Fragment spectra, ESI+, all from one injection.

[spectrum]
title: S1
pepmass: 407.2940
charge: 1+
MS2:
'57.0701': 8 C4H9+; '69.0699': 45 C5H9+; '81.0698': 6 C6H9+; '83.0854': 14 C6H11+; '95.0854': 7 C7H11+; '107.0854': 7 C8H11+; '133.1010': 6 C10H13+; '154.0496': 21; '173.0959': 6 C12H13O+; '189.0908': 22 C12H13O2+;
'210.1123': 14; '229.1219': 8 C15H17O2+; '243.1376': 20 C16H19O2+; '257.1533': 19 C17H21O2+; '281.1531': 39 C19H21O2+; '282.1605': 37 C19H22O2+•; '283.1685': 43 C19H23O2+; '295.1691': 6 C20H23O2+; '323.2008': 5 C22H27O2+; '337.2154': 8 C23H29O2+;
'389.2829': 6 C28H37O+; '407.2935': 100 C28H39O2+ precursor
-> The ion is C28H39O2+. Confidence 0.93. Retention time: 8.3 min.

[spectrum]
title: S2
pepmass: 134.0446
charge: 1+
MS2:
'74.0236': 100 C2H4NO2+; '75.0269': 1; '79.0541': 5; '88.0392': 77 C3H6NO2+; '89.0425': 2; '91.0542': 2; '93.0698': 2; '105.0698': 5; '106.0651': 1; '107.0490': 4;
'107.0854': 3; '116.0341': 11 C4H6NO3+; '134.0447': 9 C4H8NO4+ precursor
-> C4H7NO4, seen as [M+H]+; assigned to Aspartic acid, NC(CC(=O)O)C(=O)O. Confidence 0.96. Retention time: 8.2 min.
Chance of each structure for C4H7NO4 [M+H]+: 0.96 Aspartic acid, NC(CC(=O)O)C(=O)O; 0.04 none of these

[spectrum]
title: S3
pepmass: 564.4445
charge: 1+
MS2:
'57.0701': 3; '67.0543': 2; '69.0699': 9 C5H9+; '81.0698': 2; '83.0854': 5 C6H11+; '89.0595': 5; '95.0855': 3; '97.1011': 2; '109.1011': 2; '127.1116': 2;
'133.0857': 3; '150.0548': 3; '184.1693': 32 C11H22NO+; '267.1740': 2; '285.1843': 3; '309.2782': 100 C20H37O2+; '310.2817': 12; '364.3563': 2; '409.3078': 3; '510.3339': 1;
'528.3462': 2; '546.3583': 3
-> The ion is C30H62NO8+. Confidence 1.00. Retention time: 8.6 min.

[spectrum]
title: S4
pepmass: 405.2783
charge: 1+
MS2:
'55.0545': 5 C4H7+; '57.0701': 12 C4H9+; '69.0699': 55 C5H9+; '81.0698': 7 C6H9+; '83.0854': 18 C6H11+; '95.0854': 10 C7H11+; '137.1324': 9 C10H17+; '173.0959': 6 C12H13O+; '223.1115': 12 C16H15O+; '225.1269': 7 C16H17O+;
'237.1271': 19 C17H17O+; '253.1219': 5 C17H17O2+; '259.1480': 5 C20H19+; '261.1273': 4 C19H17O+; '262.1344': 5; '263.1426': 16 C19H19O+; '265.1221': 8 C18H17O2+; '277.1583': 21 C20H21O+; '279.1378': 12 C19H19O2+; '280.1452': 24 C19H20O2+•;
'281.1527': 14 C19H21O2+; '405.2781': 100 C28H37O2+ precursor
-> Tentative composition C28H37O2+. Confidence 0.55. Retention time: 8.5 min.

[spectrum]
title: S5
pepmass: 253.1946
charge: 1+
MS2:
'81.0698': 7 C6H9+; '93.0698': 4 C7H9+; '95.0854': 7 C7H11+; '105.0698': 3 C8H9+; '107.0854': 6 C8H11+; '109.1011': 3 C8H13+; '119.0854': 3 C9H11+; '121.1010': 4; '131.0854': 4 C10H11+; '133.1010': 4 C10H13+;
'143.0854': 10 C11H11+; '145.1010': 13 C11H13+; '147.1166': 3 C11H15+; '157.1010': 13 C12H13+; '159.1166': 14 C12H15+; '171.1166': 9 C13H15+; '173.1323': 3 C13H17+; '183.1166': 5 C14H15+; '197.1323': 12 C15H17+; '211.1480': 5 C16H19+;
'212.1280': 4; '253.1947': 100 C19H25+ precursor
-> The ion is C19H25+. Confidence 1.00. Retention time: 8.1 min.
Chance of each structure: 0.44 Dehydroepiandrosterone, CC12CCC3C(CC=C4CC(O)CCC43C)C1CCC2=O as [M+H-2H2O]+; 0.03 Cc1ccc2c(c1)C(O)CC1C2CCC2(C)CCCC12 as [M+H-H2O]+; 0.53 none of these

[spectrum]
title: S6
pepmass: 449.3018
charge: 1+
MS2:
'57.0702': 4 C4H9+; '67.0542': 3 C5H7+; '69.0699': 15 C5H9+; '81.0698': 6 C6H9+; '83.0854': 5 C6H11+; '95.0852': 4 C7H11+; '97.1009': 3 C7H13+; '102.0911': 2; '107.0853': 2 C8H11+; '109.1012': 4 C8H13+;
'121.1009': 3; '123.1165': 6 C9H15+; '128.1068': 5; '214.1067': 3; '311.2939': 12 C20H39O2+; '368.3516': 11; '379.2993': 4 C27H39O+; '394.3672': 8; '407.2938': 4 C28H39O2+; '408.2996': 3 C26H41NaO2+•;
'409.3094': 20 C28H41O2+; '449.3011': 100 C28H42NaO3+ precursor
-> The ion is C28H42NaO3+. Another ion of the same compound would help confirm this. Confidence 0.94. Retention time: 8.9 min.

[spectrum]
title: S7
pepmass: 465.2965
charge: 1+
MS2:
'57.0701': 3 C4H9+; '69.0699': 14 C5H9+; '81.0698': 3 C6H9+; '83.0854': 5 C6H11+; '95.0855': 3 C7H11+; '107.0853': 2 C8H11+; '109.1012': 2 C8H13+; '121.0645': 2 C8H9O+; '123.0415': 2 C5H8NaO2+; '125.1323': 2 C9H17+;
'150.0648': 1; '163.0364': 2 C7H8NaO3+; '170.0811': 2; '189.0910': 3 C12H13O2+; '229.0838': 2 C12H14NaO3+; '283.1696': 4 C19H23O2+; '301.1784': 2; '338.2199': 2; '407.2937': 4 C28H39O2+; '425.3042': 10 C28H41O3+;
'447.2828': 2; '465.2961': 100 C28H42NaO4+ precursor
-> C28H42NaO4+; most likely C28H42O4 as [M+Na]+. No structure assigned. Confidence 0.93. Retention time: 8.4 min.

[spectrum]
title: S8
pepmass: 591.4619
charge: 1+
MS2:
'57.0701': 21; '67.0543': 57 C5H7+; '69.0699': 38 C5H9+; '71.0856': 23; '81.0698': 100 C6H9+; '83.0854': 29 C6H11+; '93.0699': 36 C7H9+; '95.0855': 90 C7H11+; '97.1011': 30 C7H13+; '107.0855': 35 C8H11+;
'109.1011': 66 C8H13+; '119.0855': 21 C9H11+; '121.1011': 34; '123.1167': 37 C9H15+; '125.0961': 21; '133.1010': 24 C10H13+; '135.1168': 23 C10H15+; '149.1323': 21 C11H17+; '277.2159': 60 C18H29O2+; '279.2312': 30 C18H31O2+;
'295.2258': 21 C18H31O3+; '309.2783': 70
-> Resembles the [M+H]+ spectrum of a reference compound (CC(=O)OC(C)(C)C1CCC(C)(C2CCC3(C)C2CCC2C4(C)CCC(O)C(C)(C)C4CCC23C)O1, m/z 503.4095); the precursor differs by +C4H8O2. 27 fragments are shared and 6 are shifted. Likely C36H62O6, observed as [M+H]+. The link is tentative. Retention time: 8.6 min.

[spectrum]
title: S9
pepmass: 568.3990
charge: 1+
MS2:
'67.0543': 9 C5H7+; '69.0699': 7 C5H9+; '79.0541': 5 C6H7+; '81.0698': 13 C6H9+; '83.0854': 6 C6H11+; '93.0698': 7 C7H9+; '94.0651': 5 C6H8N+; '95.0854': 13 C7H11+; '109.1011': 6 C8H13+; '121.1011': 5;
'149.1321': 6 C11H17+; '170.1537': 32 C10H20NO+; '250.2525': 9 C17H32N+; '262.2526': 12 C18H32N+; '280.2631': 100 C18H34NO+; '281.2664': 9; '284.1489': 9 C14H22NO5+; '287.0295': 9; '396.2735': 8 C22H38NO5+; '415.1642': 9;
'527.2413': 6; '568.3929': 47 C35H54NO5+ precursor
-> Tentative composition C35H54NO5+. Confidence 0.81. Retention time: 8.8 min.

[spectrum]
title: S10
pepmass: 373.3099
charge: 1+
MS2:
'57.0701': 11 C4H9+; '69.0699': 47 C5H9+; '81.0699': 15 C6H9+; '83.0854': 37 C6H11+; '95.0854': 14 C7H11+; '97.0648': 8 C6H9O+; '107.0854': 14 C8H11+; '109.1011': 12 C8H13+; '119.0854': 9 C9H11+; '121.1010': 14;
'123.1164': 9 C9H15+; '125.1323': 8 C9H17+; '135.1167': 8 C10H15+; '161.1321': 14 C12H17+; '173.1320': 11 C13H17+; '175.1480': 8 C13H19+; '187.1478': 11 C14H19+; '196.0966': 12; '200.0916': 11; '231.1739': 9 C16H23O+;
'355.2995': 14 C25H39O+; '373.3099': 100 C25H41O2+ precursor
-> The ion is C25H41O2+. Confidence 0.97. Retention time: 8.3 min.

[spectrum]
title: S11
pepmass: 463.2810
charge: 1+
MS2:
'57.0701': 13 C4H9+; '69.0699': 53 C5H9+; '70.0732': 13; '81.0698': 11 C6H9+; '83.0854': 17 C6H11+; '95.0853': 11 C7H11+; '109.1013': 6 C8H13+; '125.1324': 7 C9H17+; '133.1010': 6 C10H13+; '143.0702': 17 C7H11O3+;
'144.0737': 6; '145.0647': 8 C10H9O+; '159.0802': 9 C11H11O+; '160.0836': 7; '181.1221': 11 C11H17O2+; '208.1331': 13; '366.2866': 23; '408.2979': 8; '426.3085': 27; '427.3167': 7;
'444.3190': 16; '463.2814': 100 C28H40NaO4+ precursor
-> The ion is C28H40NaO4+. Another ion of the same compound would help confirm this. Confidence 0.97. Retention time: 7.4 min.

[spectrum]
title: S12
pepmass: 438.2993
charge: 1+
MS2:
'69.0699': 26 C5H9+; '81.0698': 21 C6H9+; '83.0854': 10 C6H11+; '95.0854': 31 C7H11+; '97.1011': 9 C7H13+; '107.0854': 22 C8H11+; '109.1011': 20 C8H13+; '121.1010': 19; '123.1167': 19 C9H15+; '132.0443': 10 C8H6NO+;
'135.1167': 11 C10H15+; '137.1324': 10 C10H17+; '146.0599': 19 C9H8NO+; '149.1323': 24 C11H17+; '150.0548': 23 C8H8NO2+; '163.1479': 15 C12H19+; '165.0908': 9 C10H13O2+; '172.0390': 34 C10H6NO2+; '190.0496': 100 C10H8NO3+; '219.2105': 17 C16H27+;
'301.2518': 10 C21H33O+; '438.2994': 77 C28H40NO3+ precursor
-> C28H40NO3+; most likely C28H39NO3 as [M+H]+. No structure assigned. Confidence 0.91. Retention time: 8.9 min.

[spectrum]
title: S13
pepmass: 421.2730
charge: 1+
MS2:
'55.0545': 8 C4H7+; '57.0701': 14 C4H9+; '69.0699': 70 C5H9+; '81.0698': 13 C6H9+; '83.0854': 19 C6H11+; '95.0854': 16 C7H11+; '107.0854': 8 C8H11+; '130.0650': 12; '165.0908': 13 C10H13O2+; '211.1114': 10 C15H15O+;
'223.1115': 18 C16H15O+; '225.1266': 8 C16H17O+; '235.1116': 9 C17H15O+; '249.1270': 21 C18H17O+; '250.1344': 10 C18H18O+•; '251.1425': 21 C18H19O+; '267.1376': 14 C18H19O2+; '305.1893': 14 C22H25O+; '375.2675': 25 C27H35O+; '393.2784': 100 C27H37O2+;
'394.2814': 19; '421.2691': 40 C28H37O3+ precursor
-> Tentative composition C28H37O3+. Confidence 0.56. Retention time: 8.0 min.

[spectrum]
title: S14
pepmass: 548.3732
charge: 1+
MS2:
'57.0701': 10 C4H9+; '69.0699': 50 C5H9+; '81.0698': 9 C6H9+; '83.0854': 14 C6H11+; '95.0854': 8 C7H11+; '107.0854': 6 C8H11+; '119.0854': 6 C9H11+; '120.0442': 7 C7H6NO+; '125.1323': 7 C9H17+; '132.0442': 43 C8H6NO+;
'133.1009': 9 C10H13+; '148.0391': 16 C8H6NO2+; '150.0548': 100 C8H8NO2+; '185.0806': 10 C9H13O4+; '186.0840': 6; '381.3141': 7 C27H41O+; '393.3147': 14 C28H41O+; '420.2886': 9 C28H38NO2+; '512.3514': 12 C35H46NO2+; '530.3623': 58 C35H48NO3+;
'531.3659': 13; '548.3732': 30 C35H50NO4+ precursor
-> Tentative composition C35H50NO4+. Confidence 0.81. Retention time: 8.8 min.

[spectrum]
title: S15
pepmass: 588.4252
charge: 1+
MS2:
'56.0497': 3; '57.0701': 2; '60.0446': 86 C2H6NO+; '67.0543': 2; '69.0699': 3 C5H9+; '74.0600': 3; '81.0698': 4 C6H9+; '83.0854': 3; '93.0697': 2; '95.0854': 5 C7H11+;
'97.1010': 2; '109.1011': 2; '135.1167': 2; '252.2681': 2; '264.2682': 3; '270.2788': 3; '282.2787': 17 C18H36NO+; '300.2891': 15 C18H38NO2+; '315.0645': 5; '316.0722': 2;
'330.1688': 2; '588.4247': 100 C35H58NO6+ precursor
-> Tentative composition C35H58NO6+. Confidence 0.81. Retention time: 8.7 min.

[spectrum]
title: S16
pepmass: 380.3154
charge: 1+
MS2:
'55.0545': 8 C4H7+; '57.0701': 6 C4H9+; '67.0543': 6 C5H7+; '69.0699': 27 C5H9+; '70.0732': 7; '72.0807': 100 C4H10N+; '81.0698': 12 C6H9+; '83.0854': 8 C6H11+; '95.0854': 10 C7H11+; '107.0854': 5 C8H11+;
'109.1010': 7 C8H13+; '118.0861': 85 C5H12NO2+; '121.1011': 4; '123.1166': 3; '133.1012': 3; '157.1010': 4 C12H13+; '158.1041': 5; '159.1178': 4; '160.1200': 4; '168.1017': 4 C9H14NO2+;
'334.3096': 6 C22H40NO+; '380.3164': 5 C23H42NO3+ precursor
-> C23H42NO3+; most likely C23H41NO3 as [M+H]+. No structure assigned. Confidence 0.94. Retention time: 7.8 min.

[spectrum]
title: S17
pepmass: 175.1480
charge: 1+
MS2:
'55.0545': 1 C4H7+; '69.0699': 7 C5H9+; '81.0698': 4 C6H9+; '83.0854': 1; '86.0963': 1; '88.0392': 1; '91.0541': 2 C7H7+; '93.0698': 3 C7H9+; '95.0854': 3 C7H11+; '105.0698': 10 C8H9+;
'107.0854': 3 C8H11+; '119.0854': 29 C9H11+; '120.0886': 2; '130.0650': 1; '133.1010': 24 C10H13+; '134.0447': 1; '134.1041': 2; '147.0804': 2; '147.1166': 11 C11H15+; '160.0881': 2;
'160.1244': 1; '175.1478': 100 C13H19+ precursor
-> The ion is C13H19+. Confidence 1.00. Retention time: 8.2 min.
Chance of each structure for C13H20O [M+H-H2O]+: 0.12 2,5,5-trimethyl-1,3,6,7-tetrahydronaphthalen-2-ol, CC1(O)CC=C2C(=CCCC2(C)C)C1; 0.03 CC1=CC2=CC(O)CC(C)(C)C2CC1 (in silico); 0.85 none of these

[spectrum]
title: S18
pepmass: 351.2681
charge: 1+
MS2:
'67.0543': 21 C5H7+; '69.0699': 18 C5H9+; '81.0698': 24 C6H9+; '93.0698': 17 C7H9+; '95.0854': 40 C7H11+; '105.0698': 13 C8H9+; '107.0855': 18 C8H11+; '109.1011': 99 C8H13+; '119.0854': 15 C9H11+; '121.1011': 28;
'133.1010': 15 C10H13+; '145.1010': 17 C11H13+; '147.1167': 17 C11H15+; '149.0960': 14 C10H13O+; '157.1010': 13 C12H13+; '159.1167': 15 C12H15+; '201.1637': 13 C15H21+; '203.1791': 13 C15H23+; '295.2051': 20 C21H27O+; '323.2727': 13 C24H35+;
'333.2568': 25 C25H33+; '351.2675': 100 C25H35O+ precursor
-> The ion is C25H35O+. Confidence 1.00. Retention time: 7.9 min.

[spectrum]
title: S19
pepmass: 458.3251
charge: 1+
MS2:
'57.0701': 19 C4H9+; '69.0699': 100 C5H9+; '81.0698': 20 C6H9+; '83.0854': 32 C6H11+; '87.0440': 9 C4H7O2+; '93.0698': 17 C7H9+; '95.0854': 18 C7H11+; '107.0854': 13 C8H11+; '109.1011': 13 C8H13+; '121.1009': 10;
'123.1166': 9 C9H15+; '125.1323': 13 C9H17+; '133.1010': 10 C10H13+; '135.0803': 16 C9H11O+; '135.1166': 8 C10H15+; '147.1166': 18 C11H15+; '153.0908': 35 C9H13O2+; '219.1013': 81 C13H15O3+; '315.2308': 18 C21H31O2+; '423.2906': 12;
'439.2797': 9; '441.3001': 20 C28H41O4+
-> The ion is C28H44NO4+. Confidence 0.99. Retention time: 7.8 min.

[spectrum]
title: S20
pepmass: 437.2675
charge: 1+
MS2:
'55.0545': 4 C4H7+; '57.0701': 16 C4H9+; '67.0543': 3; '69.0699': 100 C5H9+; '70.0732': 3; '81.0698': 4; '83.0854': 27 C6H11+; '95.0854': 4 C7H11+; '107.0853': 5 C8H11+; '109.1011': 3;
'125.1323': 10 C9H17+; '137.0232': 18 C7H5O3+; '219.0649': 25 C12H11O4+; '259.0960': 3; '267.1378': 6 C18H19O2+; '277.1227': 2; '295.1324': 20 C19H19O3+; '296.1355': 2; '313.1425': 17 C19H21O4+; '349.1809': 3;
'396.3094': 6; '419.2549': 3
-> Precursor ion composition C28H37O4+; no structure assigned. Retention time: 8.5 min.

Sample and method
Sample origin: Alternaria
Acquired on: Q Exactive
Sample: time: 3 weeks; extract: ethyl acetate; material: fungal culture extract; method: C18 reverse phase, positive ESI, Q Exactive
Project: Chemical and Genetic Fungal Diversity
Keywords: LCMS, ALTERNARIA
